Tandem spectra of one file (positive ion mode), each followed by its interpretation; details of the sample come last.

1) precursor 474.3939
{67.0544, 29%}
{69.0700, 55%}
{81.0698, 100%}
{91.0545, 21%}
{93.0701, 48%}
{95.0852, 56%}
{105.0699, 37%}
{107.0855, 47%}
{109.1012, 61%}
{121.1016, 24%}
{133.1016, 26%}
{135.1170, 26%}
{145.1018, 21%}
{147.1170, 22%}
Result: Ion formula C30H52NO3+; adduct and structure open. Estimated probability 1.00.
Peaks:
  67.0544 = C5H7+
  69.0700 = C5H9+
  81.0698 = C6H9+
  91.0545 = C7H7+
  93.0701 = C7H9+
  95.0852 = C7H11+
  105.0699 = C8H9+
  107.0855 = C8H11+
  109.1012 = C8H13+
  121.1016 = C9H13+
  133.1016 = C10H13+
  135.1170 = C10H15+
  145.1018 = C11H13+
  147.1170 = C11H15+

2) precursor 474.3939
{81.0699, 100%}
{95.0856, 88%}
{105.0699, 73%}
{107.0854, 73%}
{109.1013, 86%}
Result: Ion formula C30H52NO3+; adduct and structure open. Estimated probability 0.99.
Peaks:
  81.0699 = C6H9+
  95.0856 = C7H11+
  105.0699 = C8H9+
  107.0854 = C8H11+
  109.1013 = C8H13+

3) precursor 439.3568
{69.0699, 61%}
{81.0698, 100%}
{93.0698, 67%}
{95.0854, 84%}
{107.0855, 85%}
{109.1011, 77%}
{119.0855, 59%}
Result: Ion formula C30H47O2+; adduct and structure open. Estimated probability 1.00.
Peaks:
  69.0699 = C5H9+
  81.0698 = C6H9+
  93.0698 = C7H9+
  95.0854 = C7H11+
  107.0855 = C8H11+
  109.1011 = C8H13+
  119.0855 = C9H11+
